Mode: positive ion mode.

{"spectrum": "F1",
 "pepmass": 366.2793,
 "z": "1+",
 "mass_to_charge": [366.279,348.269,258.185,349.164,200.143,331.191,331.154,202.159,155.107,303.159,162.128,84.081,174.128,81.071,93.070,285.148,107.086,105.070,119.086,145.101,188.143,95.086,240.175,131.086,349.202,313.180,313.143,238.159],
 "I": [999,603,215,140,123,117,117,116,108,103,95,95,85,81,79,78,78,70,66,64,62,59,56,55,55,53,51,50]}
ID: Main product ions: 348.269 C25H34N+, 258.185 C17H24NO+, 202.159 C14H20N+, 200.143 C14H18N+, 162.128 C11H16N+, 84.081 C5H10N+. Ion formula probably C25H36NO+. Estimated probability 0.82. Retention 7.7 min.

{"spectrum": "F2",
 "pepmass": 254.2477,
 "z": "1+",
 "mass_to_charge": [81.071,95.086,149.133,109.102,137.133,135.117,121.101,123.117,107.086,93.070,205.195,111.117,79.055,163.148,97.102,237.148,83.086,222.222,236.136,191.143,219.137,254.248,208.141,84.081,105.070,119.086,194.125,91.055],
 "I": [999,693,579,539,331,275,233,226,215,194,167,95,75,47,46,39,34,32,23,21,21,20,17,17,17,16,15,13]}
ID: Fragment formulas: 137.133 C10H17+, 109.102 C8H13+, 95.086 C7H11+, 81.071 C6H9+. Ion formula C16H32NO+; adduct and structure open. Estimated probability 0.99. Retention 7.4 min.

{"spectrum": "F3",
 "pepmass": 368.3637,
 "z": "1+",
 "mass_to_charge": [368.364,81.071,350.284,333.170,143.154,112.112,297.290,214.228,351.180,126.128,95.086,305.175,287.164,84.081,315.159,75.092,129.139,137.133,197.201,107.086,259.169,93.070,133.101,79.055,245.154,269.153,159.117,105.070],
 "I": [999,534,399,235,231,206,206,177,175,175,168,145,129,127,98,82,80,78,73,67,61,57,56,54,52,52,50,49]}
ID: Ion formula C22H46N3O+; adduct and structure open. Another ion of the same compound would help confirm this. Estimated probability 0.90. Retention 7.6 min.

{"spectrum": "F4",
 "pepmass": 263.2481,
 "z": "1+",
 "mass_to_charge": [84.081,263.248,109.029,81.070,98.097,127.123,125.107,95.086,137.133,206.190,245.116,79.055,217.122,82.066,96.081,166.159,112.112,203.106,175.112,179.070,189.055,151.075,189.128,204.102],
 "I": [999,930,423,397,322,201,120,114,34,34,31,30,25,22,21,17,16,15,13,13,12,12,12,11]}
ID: Main product ions: 98.097 C6H12N+, 84.081 C5H10N+, 81.070 C6H9+. Ion formula C17H31N2+; adduct and structure open. Estimated probability 0.99. Retention 6.6 min.

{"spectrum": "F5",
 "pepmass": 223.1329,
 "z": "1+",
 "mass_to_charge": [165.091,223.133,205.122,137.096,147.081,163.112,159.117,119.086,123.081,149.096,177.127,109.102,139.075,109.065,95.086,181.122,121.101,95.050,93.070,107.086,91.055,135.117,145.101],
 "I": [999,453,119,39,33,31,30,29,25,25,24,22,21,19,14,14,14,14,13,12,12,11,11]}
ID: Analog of Trolox (Cc1c(C)c2c(c(C)c1O)CCC(C)(C(=O)O)O2); mass difference -27.9949, -CO. Likely C13H18O3, observed as [M+H]+. Treat the relationship as a lead only. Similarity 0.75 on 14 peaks. Retention 6.8 min.

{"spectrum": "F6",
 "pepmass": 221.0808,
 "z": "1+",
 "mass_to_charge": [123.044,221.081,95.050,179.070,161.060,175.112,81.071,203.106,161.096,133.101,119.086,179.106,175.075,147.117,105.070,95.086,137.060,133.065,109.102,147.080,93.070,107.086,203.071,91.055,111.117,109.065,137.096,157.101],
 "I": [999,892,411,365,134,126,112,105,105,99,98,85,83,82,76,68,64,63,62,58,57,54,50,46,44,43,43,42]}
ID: Ion formula C12H13O4+; adduct and structure open. Estimated probability 0.98. Retention 6.3 min.

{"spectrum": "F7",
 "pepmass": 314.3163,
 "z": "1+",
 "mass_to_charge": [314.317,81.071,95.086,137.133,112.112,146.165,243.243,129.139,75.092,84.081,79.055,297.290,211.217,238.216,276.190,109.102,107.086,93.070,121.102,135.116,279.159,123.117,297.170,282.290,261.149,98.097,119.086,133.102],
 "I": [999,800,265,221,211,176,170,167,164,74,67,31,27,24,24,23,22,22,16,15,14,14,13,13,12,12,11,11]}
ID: Fragment formulas: 243.243 C14H31N2O+, 146.165 C7H20N3+, 137.133 C10H17+, 112.112 C7H14N+, 95.086 C7H11+, 81.071 C6H9+. Likely formula C18H39N3O ([M+H]+, ion C18H40N3O+). Estimated probability 0.82. Retention 7.6 min.

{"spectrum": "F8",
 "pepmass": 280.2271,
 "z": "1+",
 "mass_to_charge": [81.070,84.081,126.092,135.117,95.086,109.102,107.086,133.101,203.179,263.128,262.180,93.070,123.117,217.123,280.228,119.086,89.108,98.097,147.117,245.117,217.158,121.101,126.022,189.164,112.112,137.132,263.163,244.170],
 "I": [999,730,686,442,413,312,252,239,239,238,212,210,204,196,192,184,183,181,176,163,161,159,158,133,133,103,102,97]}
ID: Peaks explained: 135.117 C10H15+, 126.092 C7H12NO+, 109.102 C8H13+, 95.086 C7H11+, 84.081 C5H10N+, 81.070 C6H9+. Ion formula C17H30NO2+; adduct and structure open. Estimated probability 0.93. Retention 7.3 min.

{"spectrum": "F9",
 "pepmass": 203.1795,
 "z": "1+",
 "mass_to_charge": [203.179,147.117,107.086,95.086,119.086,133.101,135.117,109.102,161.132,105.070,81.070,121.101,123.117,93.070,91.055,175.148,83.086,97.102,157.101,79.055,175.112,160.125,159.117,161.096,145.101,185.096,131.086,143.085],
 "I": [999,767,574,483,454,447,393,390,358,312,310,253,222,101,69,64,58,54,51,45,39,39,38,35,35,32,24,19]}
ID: Fragments: 147.117 C11H15+, 107.086 C8H11+. Ion formula C15H23+; adduct and structure open. Estimated probability 1.00. Possibly an in-source product of F8. Retention 7.4 min.

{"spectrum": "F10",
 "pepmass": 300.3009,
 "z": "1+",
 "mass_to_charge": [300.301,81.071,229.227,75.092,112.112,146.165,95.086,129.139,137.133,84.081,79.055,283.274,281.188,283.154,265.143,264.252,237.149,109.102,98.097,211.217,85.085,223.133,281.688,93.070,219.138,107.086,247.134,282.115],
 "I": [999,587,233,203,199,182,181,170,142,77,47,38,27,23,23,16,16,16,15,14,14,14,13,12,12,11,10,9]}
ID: Assigned ions: 229.227 C13H29N2O+, 146.165 C7H20N3+, 112.112 C7H14N+, 95.086 C7H11+, 81.071 C6H9+, 75.092 C3H11N2+. Likely formula C17H37N3O ([M+H]+, ion C17H38N3O+). Estimated probability 0.77. Retention 7.1 min.

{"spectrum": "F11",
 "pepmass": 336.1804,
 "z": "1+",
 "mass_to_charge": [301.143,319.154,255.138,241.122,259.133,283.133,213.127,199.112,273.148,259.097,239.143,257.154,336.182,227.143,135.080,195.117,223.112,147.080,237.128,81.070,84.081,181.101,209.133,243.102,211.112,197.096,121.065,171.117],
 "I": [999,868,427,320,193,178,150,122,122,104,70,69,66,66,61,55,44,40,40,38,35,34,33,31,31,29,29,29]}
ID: Level 3: related to the [M+NH4]+ ion of Psilostachyin B, C=C1C(=O)OC2C1CCC(C)=C1CCC(=O)OC12C, with +C3H4O (+56.0262 Da). Formula C18H22O5, [M+NH4]+. The link is tentative. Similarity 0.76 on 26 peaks. Retention 7.0 min.

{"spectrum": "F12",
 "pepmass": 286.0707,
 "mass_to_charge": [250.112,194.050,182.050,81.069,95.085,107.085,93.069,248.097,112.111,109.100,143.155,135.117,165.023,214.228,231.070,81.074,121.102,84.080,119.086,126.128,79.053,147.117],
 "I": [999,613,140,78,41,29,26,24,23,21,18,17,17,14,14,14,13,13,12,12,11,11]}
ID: No annotation. Retention 7.7 min.

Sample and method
Source given for the study: environmental samples
MS platform: Q Exactive
Preparation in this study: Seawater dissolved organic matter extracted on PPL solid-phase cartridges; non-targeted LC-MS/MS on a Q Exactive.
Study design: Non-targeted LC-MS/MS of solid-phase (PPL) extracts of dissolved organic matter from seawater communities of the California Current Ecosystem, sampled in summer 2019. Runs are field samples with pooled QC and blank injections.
Extract: PPL solid-phase extraction
Setting: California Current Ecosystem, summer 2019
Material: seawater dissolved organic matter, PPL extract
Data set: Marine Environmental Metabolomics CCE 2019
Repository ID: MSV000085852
